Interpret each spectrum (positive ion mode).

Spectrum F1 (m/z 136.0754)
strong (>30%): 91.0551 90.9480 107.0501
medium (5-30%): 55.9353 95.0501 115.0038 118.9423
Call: Ion formula C8H10NO+; adduct and structure open. Retention time: 27.6 min. Collision energy 30.
Assigned peaks: 91.0551 C7H7+; 95.0501 C6H7O+; 107.0501 C7H7O+

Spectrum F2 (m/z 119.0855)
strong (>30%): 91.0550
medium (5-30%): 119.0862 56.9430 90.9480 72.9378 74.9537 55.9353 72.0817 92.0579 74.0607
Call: Ion formula C9H11+; adduct and structure open. May be an in-source fragment. Retention time: 28.0 min. Collision energy 30.
Assigned peaks: 91.0550 C7H7+; 119.0862 precursor

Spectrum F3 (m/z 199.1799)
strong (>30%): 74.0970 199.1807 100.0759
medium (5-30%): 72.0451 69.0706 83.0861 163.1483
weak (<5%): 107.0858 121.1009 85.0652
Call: Ion C11H23N2O+, likely [M+H]+ of C11H22N2O; structure open. Class: Organic carbonic acids and derivatives. Retention time: 27.9 min. Collision energy 30.
Assigned peaks: 69.0706 C5H9+; 72.0451 C3H6NO+; 74.0970 C4H12N+; 83.0861 C6H11+; 85.0652 C5H9O+; 100.0759 C5H10NO+; 107.0858 C8H11+; 121.1009 C9H13+; 199.1807 precursor
Ranked candidates for C11H22N2O [M+H]+: 0.26 3-cyclohexyl-1,1-diethylurea, CCN(CC)C(=O)NC1CCCCC1; 0.74 other

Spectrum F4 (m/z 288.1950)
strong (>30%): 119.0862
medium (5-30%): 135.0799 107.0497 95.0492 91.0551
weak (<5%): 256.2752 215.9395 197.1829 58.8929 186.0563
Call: Ion C18H26NO2+, likely [M+NH4]+ of C18H22O2; structure open. Class: Benzene and substituted derivatives. Retention time: 27.9 min. Collision energy 30.
Assigned peaks: 91.0551 C7H7+; 95.0492 C6H7O+; 107.0497 C7H7O+; 119.0862 C9H11+; 135.0799 C9H11O+
Ranked candidates for C18H22O2 [M+NH4]+: 0.10 Dicumyl peroxide, CC(C)(OOC(C)(C)c1ccccc1)c1ccccc1; 0.90 other

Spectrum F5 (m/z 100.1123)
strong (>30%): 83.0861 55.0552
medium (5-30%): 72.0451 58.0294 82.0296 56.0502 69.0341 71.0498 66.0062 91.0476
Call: Ion C6H14N+, likely [M+H]+ of C6H13N; structure open. Retention time: 27.9 min. Collision energy 30.
Assigned peaks: 55.0552 C4H7+; 56.0502 C3H6N+; 83.0861 C6H11+
Ranked candidates for C6H13N [M+H]+: 0.43 Cyclohexylamine, NC1CCCCC1; 0.57 other

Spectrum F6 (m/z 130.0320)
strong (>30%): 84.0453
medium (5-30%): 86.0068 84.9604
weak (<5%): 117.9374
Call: Ion formula C5H8NOS+; adduct and structure open. May be an in-source fragment. Retention time: 27.7 min. Collision energy 30.
Assigned peaks: 84.0453 C4H6NO+; 86.0068 C3H4NS+

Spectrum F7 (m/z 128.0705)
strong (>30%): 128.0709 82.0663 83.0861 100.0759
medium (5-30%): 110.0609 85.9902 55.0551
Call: Ion formula C6H10NO2+; adduct and structure open. Retention time: 27.6 min. Collision energy 30.
Assigned peaks: 55.0551 C4H7+; 82.0663 C5H8N+; 100.0759 C5H10NO+; 110.0609 C6H8NO+; 128.0709 precursor

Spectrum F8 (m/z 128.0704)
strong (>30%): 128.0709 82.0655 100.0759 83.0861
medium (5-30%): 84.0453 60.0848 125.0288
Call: Ion formula C6H10NO2+; adduct and structure open. Retention time: 28.2 min. Collision energy 30.
Assigned peaks: 82.0655 C5H8N+; 84.0453 C4H6NO+; 100.0759 C5H10NO+; 128.0709 precursor

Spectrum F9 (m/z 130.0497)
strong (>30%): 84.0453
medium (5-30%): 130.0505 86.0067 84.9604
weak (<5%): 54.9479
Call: Ion formula C5H8NO3+; adduct and structure open. Retention time: 27.9 min. Collision energy 30.
Assigned peaks: 84.0453 C4H6NO+; 130.0505 precursor
Ranked candidates: 0.30 glutamic acid, NC(CCC(=O)O)C(=O)O as [M+H-H2O]+; 0.18 Pyroglutamic acid, O=C1CCC(C(=O)O)N1 as [M+H]+; 0.06 4-hydroxy-2,3-dihydro-1H-pyrrole-2-carboxylic acid, O=C(O)C1CC(O)=CN1 as [M+H]+; 0.03 1-formylazetidine-2-carboxylic acid, O=CN1CCC1C(=O)O as [M+H]+; 0.43 other

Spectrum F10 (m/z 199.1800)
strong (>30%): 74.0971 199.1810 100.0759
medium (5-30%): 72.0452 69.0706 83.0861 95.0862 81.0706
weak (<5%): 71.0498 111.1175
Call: Ion C11H23N2O+, likely [M+H]+ of C11H22N2O; structure open. Retention time: 27.7 min. Collision energy 30.
Assigned peaks: 69.0706 C5H9+; 71.0498 C4H7O+; 72.0452 C3H6NO+; 74.0971 C4H12N+; 81.0706 C6H9+; 83.0861 C6H11+; 95.0862 C7H11+; 100.0759 C5H10NO+; 111.1175 C8H15+; 199.1810 precursor
Ranked candidates for C11H22N2O [M+H]+: 0.26 3-cyclohexyl-1,1-diethylurea, CCN(CC)C(=O)NC1CCCCC1; 0.74 other

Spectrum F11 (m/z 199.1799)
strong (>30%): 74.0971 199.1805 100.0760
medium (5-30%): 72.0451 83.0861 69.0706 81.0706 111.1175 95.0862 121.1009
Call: Ion C11H23N2O+, likely [M+H]+ of C11H22N2O; structure open. Class: Organic carbonic acids and derivatives. Retention time: 28.1 min. Collision energy 30.
Assigned peaks: 69.0706 C5H9+; 72.0451 C3H6NO+; 74.0971 C4H12N+; 81.0706 C6H9+; 83.0861 C6H11+; 95.0862 C7H11+; 100.0760 C5H10NO+; 111.1175 C8H15+; 121.1009 C9H13+; 199.1805 precursor
Ranked candidates for C11H22N2O [M+H]+: 0.26 3-cyclohexyl-1,1-diethylurea, CCN(CC)C(=O)NC1CCCCC1; 0.74 other

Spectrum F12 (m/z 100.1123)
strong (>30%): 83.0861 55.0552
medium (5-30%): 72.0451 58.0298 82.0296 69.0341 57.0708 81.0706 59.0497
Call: Ion formula C6H14N+; adduct and structure open. Retention time: 27.7 min. Collision energy 30.
Assigned peaks: 55.0552 C4H7+; 57.0708 C4H9+; 83.0861 C6H11+

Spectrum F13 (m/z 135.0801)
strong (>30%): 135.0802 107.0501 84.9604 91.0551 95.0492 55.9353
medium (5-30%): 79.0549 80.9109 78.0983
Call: Ion formula C9H11O+; adduct and structure open. Retention time: 28.1 min. Collision energy 30.
Assigned peaks: 79.0549 C6H7+; 91.0551 C7H7+; 95.0492 C6H7O+; 107.0501 C7H7O+; 135.0802 precursor

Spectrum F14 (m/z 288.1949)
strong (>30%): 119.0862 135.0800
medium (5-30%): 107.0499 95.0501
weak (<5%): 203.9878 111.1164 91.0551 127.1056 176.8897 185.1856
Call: Ion C18H26NO2+, likely [M+NH4]+ of C18H22O2; structure open. Class: Benzene and substituted derivatives. Retention time: 28.1 min. Collision energy 30.
Assigned peaks: 91.0551 C7H7+; 95.0501 C6H7O+; 107.0499 C7H7O+; 111.1164 C8H15+; 119.0862 C9H11+; 135.0800 C9H11O+
Ranked candidates for C18H22O2 [M+NH4]+: 0.10 Dicumyl peroxide, CC(C)(OOC(C)(C)c1ccccc1)c1ccccc1; 0.90 other

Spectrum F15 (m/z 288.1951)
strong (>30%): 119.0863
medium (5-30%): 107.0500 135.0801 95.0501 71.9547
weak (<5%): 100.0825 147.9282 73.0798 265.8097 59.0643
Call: Ion C18H26NO2+, likely [M+NH4]+ of C18H22O2; structure open. Class: Benzene and substituted derivatives. Retention time: 27.8 min. Collision energy 30.
Assigned peaks: 95.0501 C6H7O+; 107.0500 C7H7O+; 119.0863 C9H11+; 135.0801 C9H11O+
Ranked candidates for C18H22O2 [M+NH4]+: 0.10 Dicumyl peroxide, CC(C)(OOC(C)(C)c1ccccc1)c1ccccc1; 0.90 other

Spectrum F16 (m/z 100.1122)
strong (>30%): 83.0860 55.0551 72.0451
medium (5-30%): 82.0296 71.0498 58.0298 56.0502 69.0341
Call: Ion C6H14N+, likely [M+H]+ of C6H13N; structure open. Retention time: 28.1 min. Collision energy 30.
Assigned peaks: 55.0551 C4H7+; 56.0502 C3H6N+; 83.0860 C6H11+
Ranked candidates for C6H13N [M+H]+: 0.43 Cyclohexylamine, NC1CCCCC1; 0.57 other

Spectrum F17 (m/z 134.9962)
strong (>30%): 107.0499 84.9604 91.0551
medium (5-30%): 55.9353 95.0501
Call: Unknown. Retention time: 28.2 min. Collision energy 30.

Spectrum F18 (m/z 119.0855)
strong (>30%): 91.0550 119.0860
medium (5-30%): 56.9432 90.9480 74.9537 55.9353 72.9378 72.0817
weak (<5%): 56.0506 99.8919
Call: Ion formula C9H11+; adduct and structure open. May be an in-source fragment. Retention time: 27.9 min. Collision energy 30.
Assigned peaks: 91.0550 C7H7+; 119.0860 precursor

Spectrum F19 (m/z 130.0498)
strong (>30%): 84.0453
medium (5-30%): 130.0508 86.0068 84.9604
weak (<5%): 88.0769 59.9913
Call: Ion formula C5H8NO3+; adduct and structure open. Class: Carboxylic acids and derivatives. Retention time: 27.7 min. Collision energy 30.
Assigned peaks: 84.0453 C4H6NO+; 130.0508 precursor
Ranked candidates: 0.30 glutamic acid, NC(CCC(=O)O)C(=O)O as [M+H-H2O]+; 0.18 Pyroglutamic acid, O=C1CCC(C(=O)O)N1 as [M+H]+; 0.06 4-hydroxy-2,3-dihydro-1H-pyrrole-2-carboxylic acid, O=C(O)C1CC(O)=CN1 as [M+H]+; 0.03 1-formylazetidine-2-carboxylic acid, O=CN1CCC1C(=O)O as [M+H]+; 0.43 other

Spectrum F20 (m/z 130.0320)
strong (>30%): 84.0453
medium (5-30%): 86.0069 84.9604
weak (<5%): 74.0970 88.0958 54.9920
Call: Ion formula C5H8NOS+; adduct and structure open. May be an in-source fragment. Retention time: 27.9 min. Collision energy 30.
Assigned peaks: 84.0453 C4H6NO+; 86.0069 C3H4NS+

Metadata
Species: Homo sapiens
Acquired on: Agilent 6545 QTOF
Preparation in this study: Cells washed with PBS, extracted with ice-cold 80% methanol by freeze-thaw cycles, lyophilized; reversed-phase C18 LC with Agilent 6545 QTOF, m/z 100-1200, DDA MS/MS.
Extract: 80% methanol
Genotype: KDM2B knockdown (shKDM2B)
Material: breast cancer cells
Strain: MDA-MB-231
This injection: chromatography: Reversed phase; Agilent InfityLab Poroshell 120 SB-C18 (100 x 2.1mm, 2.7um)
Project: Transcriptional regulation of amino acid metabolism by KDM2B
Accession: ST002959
